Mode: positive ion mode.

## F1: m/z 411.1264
{147.0415, 2} "C7H8NaO2+"
{185.0422, 8} "C6H10NaO5+"
{199.0364, 2} "C10H8NaO3+"
{203.0524, 30} "C6H12NaO6+"
{208.1008, 2}
{217.0471, 56} "C10H10NaO4+"
{218.0499, 3}
{231.0617, 15}
{249.0732, 24} "C11H14NaO5+"
{369.1151, 3}
{379.0990, 6} "C16H20NaO9+ loss of CH4O"
{411.1246, 100} "C17H24NaO10+ (precursor)"
Best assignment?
Geniposide, C17H24O10, [M+Na]+, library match (level 2). SMILES COC(=O)C1=COC(OC2OC(CO)C(O)C(O)C2O)C2C(CO)=CCC12 Regioisomers cannot be ruled out by MS2. RT = 94 s

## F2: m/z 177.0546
{71.0133, 4}
{79.0547, 5} "C6H7+ loss of C4H2O3"
{91.0546, 13} "C7H7+ loss of C3H2O3"
{93.0702, 46} "C7H9+ loss of C3O3"
{95.0495, 5}
{103.0545, 9} "C8H7+ loss of C2H2O3"
{105.0701, 19} "C8H9+ loss of C2O3"
{107.0494, 6} "C7H7O+ loss of C3H2O2"
{121.0648, 56} "C8H9O+ loss of C2O2"
{131.0492, 4} "C9H7O+ loss of CH2O2"
{149.0596, 100} "C9H9O2+ loss of CO"
{150.0629, 8}
{159.0440, 5}
{177.0544, 43} "C10H9O3+ (precursor)"
What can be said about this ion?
Level 3: C10H8O3 | [M+H]+ | 4-Methylumbelliferone or isomer | c1(=O)cc(C)c2ccc(O)cc2o1. Belongs to Coumarins and derivatives. RT = 95 s

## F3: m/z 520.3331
{73.0652, 1} "C4H9O+"
{87.0444, 7} "C4H7O2+"
{89.0600, 100} "C4H9O2+ from *CCOCCO"
{90.0634, 2}
{133.0857, 29}
{134.0893, 1}
{177.1119, 1} "C8H17O4+ from *CCOCCOCCOCCO"
Which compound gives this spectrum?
C22H46O12, seen as [M+NH4]+. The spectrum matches undecaethylene glycol, OCCOCCOCCOCCOCCOCCOCCOCCOCCOCCOCCO (MSI level 2). Class: Organic oxygen compounds > Organooxygen compounds. RT = 115 s

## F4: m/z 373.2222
{69.0704, 12}
{95.0858, 21} "C7H11+"
{107.0857, 12} "C8H11+"
{109.1013, 91} "C8H13+"
{114.0912, 34}
{119.0855, 27} "C9H11+"
{121.1014, 12}
{123.0803, 14} "C8H11O+"
{133.1010, 19}
{135.1167, 100}
{137.0959, 16} "C9H13O+"
{151.1474, 14} "C11H19+"
{175.1479, 38} "C13H19+"
{193.1584, 40} "C13H21O+"
Best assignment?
[M+H]+ of C19H32O7; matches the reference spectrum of CC1=C(CCC(C)OC2OC(CO)C(O)C(O)C2O)C(C)(C)CC(=O)C1. Isomers are not excluded. RT = 131 s

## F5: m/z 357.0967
{135.0440, 9} "C8H7O2+"
{195.0286, 5}
{213.0387, 4}
{299.0544, 4} "C16H11O6+ loss of C3H6O"
{311.0543, 7} "C17H11O6+ loss of C2H6O"
{313.0705, 4} "C17H13O6+ loss of C2H4O"
{314.0777, 28} "C17H14O6+•"
{323.0541, 6} "C18H11O6+ loss of CH6O"
{324.0618, 16}
{327.0492, 8} "C17H11O7+ loss of C2H6"
{341.0650, 28} "C18H13O7+ loss of CH4"
{342.0725, 41} "C18H14O7+•"
{343.0761, 5}
{357.0963, 100} "C19H17O7+ (precursor)"
Annotation?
C19H16O7, [M+H]+: 7,9-dimethoxy-6-(4-methoxyphenyl)-[1,3]dioxolo[4,5-g]chromen-8-one or an isomer (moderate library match). COc1ccc(-c2oc3cc4c(c(OC)c3c(=O)c2OC)OCO4)cc1. Class: Phenylpropanoids and polyketides / Flavonoids. RT = 197 s

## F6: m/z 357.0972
{135.0441, 8} "C8H7O2+"
{195.0290, 6}
{213.0392, 4}
{299.0550, 5} "C16H11O6+ loss of C3H6O"
{311.0558, 7} "C17H11O6+ loss of C2H6O"
{313.0707, 4} "C17H13O6+ loss of C2H4O"
{314.0785, 28} "C17H14O6+•"
{323.0548, 7} "C18H11O6+ loss of CH6O"
{324.0629, 16} "C18H12O6+•"
{327.0497, 7} "C17H11O7+ loss of C2H6"
{341.0659, 26} "C18H13O7+ loss of CH4"
{342.0730, 41} "C18H14O7+•"
{343.0775, 5}
{357.0970, 100} "C19H17O7+ (precursor)"
Best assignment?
Level 3: C19H16O7 | [M+H]+ | 7,9-dimethoxy-6-(4-methoxyphenyl)-[1,3]dioxolo[4,5-g]chromen-8-one or isomer | O1COc2c1cc1oc(-c3ccc(OC)cc3)c(OC)c(=O)c1c2OC. Belongs to Flavonoids. RT = 224 s

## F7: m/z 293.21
{57.0341, 42} "C3H5O+"
{67.0547, 46} "C5H7+"
{81.0702, 70} "C6H9+"
{91.0545, 37} "C7H7+"
{93.0704, 63} "C7H9+"
{95.0859, 64} "C7H11+"
{105.0700, 45} "C8H9+"
{107.0857, 63} "C8H11+"
{119.0856, 46} "C9H11+"
{121.1011, 52}
{133.1010, 36}
{219.1738, 100} "C15H23O+ loss of C3H6O2"
{275.1999, 42} "C18H27O2+ loss of H2O"
{293.2108, 37} "C18H29O3+ (precursor)"
Best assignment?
Formula only (level 4): ion C18H29O3+; adduct uncertain. RT = 254 s

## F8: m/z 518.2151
{240.0992, 29} "C13H15NNaO2+"
{268.1303, 24} "C15H19NNaO2+"
{337.1645, 9}
{365.1592, 41} "C19H25O7+"
{366.1646, 15}
{383.1697, 54} "C20H26NNaO5+•"
{410.2079, 14}
{428.2189, 48} "C26H31NNaO3+ loss of C2H2O4"
{430.1976, 34} "C25H29NNaO4+ loss of C3H4O3"
{438.2047, 7}
{456.2138, 42} "C27H31NNaO4+ loss of CH2O3"
{457.2169, 16}
{474.2243, 100} "C27H33NNaO5+ loss of CO2"
{475.2273, 15}
What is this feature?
C28H33NO7, [M+Na]+: Cytochalasine or an isomer (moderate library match). CC1CC=CC2C3OC3(C)C(C)C3C(Cc4ccccc4)N=C(O)C23OC(=O)OC=CC(C)(O)C1=O. Compound class: Alkaloids and derivatives / Cytochalasans. RT = 266 s

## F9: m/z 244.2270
{57.0705, 15} "C4H9+"
{62.0607, 100} "C2H8NO+"
{71.0860, 9} "C5H11+"
{81.0701, 4} "C6H9+"
{83.0860, 4} "C6H11+"
{85.1016, 8} "C6H13+"
{95.0857, 12} "C7H11+"
{109.1012, 6} "C8H13+"
{116.9723, 2}
{123.1166, 3}
{210.8842, 3}
{226.2163, 5} "C14H28NO+ loss of H2O"
{227.2001, 12} "C14H27O2+ loss of NH3"
{233.8998, 2}
Annotation?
Lipid: NAE 12:0 (C14H29NO2, [M+H]+). Branching and the place of the chain on the backbone are not determined. RT = 307 s

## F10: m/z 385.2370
{81.0703, 23} "C6H9+"
{93.0701, 37} "C7H9+"
{95.0857, 24} "C7H11+"
{105.0700, 38} "C8H9+"
{107.0857, 37} "C8H11+"
{109.1013, 34} "C8H13+"
{119.0855, 57} "C9H11+"
{121.1012, 81}
{133.1010, 100}
{135.1166, 31}
{145.1009, 38} "C11H13+"
{147.1166, 34} "C11H15+"
{159.1165, 27} "C12H15+"
{201.1270, 23}
Annotation?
C24H32O4, [M+H]+: Resibufogenin or an isomer (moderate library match). c1cc(=O)occ1C1CC2OC23C2CCC4CC(O)CCC4(C)C2CCC13C. Class: Steroids and steroid derivatives. RT = 348 s

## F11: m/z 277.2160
{67.0548, 25} "C5H7+"
{69.0704, 21} "C5H9+"
{79.0547, 34} "C6H7+"
{81.0703, 39} "C6H9+"
{93.0702, 67} "C7H9+"
{95.0858, 23} "C7H11+"
{105.0701, 17} "C8H9+"
{107.0857, 40} "C8H11+"
{121.1012, 23}
{133.1011, 14}
{135.1167, 21}
{137.0596, 100} "C8H9O2+"
{147.1167, 18} "C11H15+"
{277.2159, 30} "C18H29O2+ (precursor)"
Annotation?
Best formula C18H28O2 as [M+H]+; not identified further. RT = 363 s

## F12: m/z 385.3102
{81.0703, 81} "C6H9+"
{95.0858, 73} "C7H11+"
{105.0701, 53} "C8H9+"
{107.0857, 72} "C8H11+"
{109.1013, 60} "C8H13+"
{119.0855, 62} "C9H11+"
{121.1012, 100}
{123.1168, 37} "C9H15+"
{133.1011, 52}
{135.1166, 49}
{137.1324, 55} "C10H17+"
{147.1166, 100} "C11H15+"
{149.1324, 33} "C11H17+"
{161.1322, 67} "C12H17+"
What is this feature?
Putatively Obeticholic acid (C26H44O4, [M+H-2H2O]+): CCC1C(O)C2C3CCC(C(C)CCC(=O)O)C3(C)CCC2C2(C)CCC(O)CC12. RT = 386 s

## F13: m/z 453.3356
{81.0704, 85} "C6H9+"
{83.0497, 48}
{95.0860, 100} "C7H11+"
{107.0858, 76} "C8H11+"
{109.1013, 87} "C8H13+"
{119.0856, 51} "C9H11+"
{121.1012, 80}
{123.1168, 42} "C9H15+"
{133.1013, 49}
{135.1168, 60}
{145.1012, 50} "C11H13+"
{147.1168, 62} "C11H15+"
{159.1170, 51} "C12H15+"
{161.1326, 55} "C12H17+"
Which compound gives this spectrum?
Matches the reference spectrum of enoxolone. Formula C30H46O4, ion [M+H-H2O]+, structure CC1(C(=O)O)CCC2(C)CCC3(C)C(=CC(=O)C4C5(C)CCC(O)C(C)(C)C5CCC43C)C2C1. Compound class: Lipids and lipid-like molecules > Prenol lipids. RT = 396 s

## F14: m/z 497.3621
{69.0705, 37} "C5H9+"
{81.0703, 79} "C6H9+"
{83.0496, 48}
{93.0702, 37} "C7H9+"
{95.0859, 68} "C7H11+"
{107.0858, 58} "C8H11+"
{109.1014, 64} "C8H13+"
{119.0855, 43} "C9H11+"
{121.1013, 59}
{133.1014, 45}
{145.1011, 35} "C11H13+"
{147.1165, 47} "C11H15+"
{159.1165, 34} "C12H15+"
{497.3623, 100} "C32H49O4+ (precursor)"
Identity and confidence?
C32H50O5, seen as [M+H-H2O]+. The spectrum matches 3-O-acetyl-11-hydroxy-beta-boswellic acid, CC(=O)OC1CCC2(C)C(CCC3(C)C2C(O)C=C2C4C(C)C(C)CCC4(C)CCC23C)C1(C)C(=O)O (MSI level 2). RT = 409 s

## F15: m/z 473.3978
{57.0705, 9} "C4H9+"
{69.0704, 14} "C5H9+"
{71.0861, 7} "C5H11+"
{83.0859, 10} "C6H11+"
{97.1014, 7} "C7H13+"
{111.1169, 6} "C8H15+"
{147.0802, 10} "C10H11O+"
{149.0961, 7} "C10H13O+"
{164.0828, 25}
{165.0908, 100} "C10H13O2+"
{166.0941, 13}
{207.1012, 72} "C12H15O3+"
{430.3795, 12}
{431.3839, 11}
What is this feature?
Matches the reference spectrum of alpha-TOCHOPHERYL ACETATE. Formula C31H52O3, ion [M+H]+, structure CC(=O)Oc1c(C)c(C)c2c(c1C)CCC(C)(CCCC(C)CCCC(C)CCCC(C)C)O2. Chain, branch and double-bond positions are not determined. RT = 590 s

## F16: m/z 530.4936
{57.0706, 4} "C4H9+"
{71.0862, 4} "C5H11+"
{81.0703, 3} "C6H9+"
{85.1017, 3} "C6H13+"
{93.0702, 3} "C7H9+"
{95.0859, 2} "C7H11+"
{121.0650, 100} "C8H9O+"
{122.0683, 6}
{138.0913, 12} "C8H12NO+"
Identity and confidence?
Level 2: C35H63NO2 | [M+H]+ | C(CCCCCCCCCCCCCCCCCCCCCCC)CCC(=O)NCCc1ccc(O)cc1 Chain, branch and double-bond positions are not determined. RT = 631 s

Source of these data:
Organism: Euphorbiaceae
Acquired on: Q-Exactive Plus
Preparation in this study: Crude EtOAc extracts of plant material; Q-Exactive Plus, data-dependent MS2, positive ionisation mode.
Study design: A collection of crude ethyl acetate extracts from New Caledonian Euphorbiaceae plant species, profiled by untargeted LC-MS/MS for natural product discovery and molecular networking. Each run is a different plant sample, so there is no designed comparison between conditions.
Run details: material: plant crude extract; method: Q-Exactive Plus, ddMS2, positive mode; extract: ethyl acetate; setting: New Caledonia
Data set: New Caledonian Euphorbiaceae part1
MassIVE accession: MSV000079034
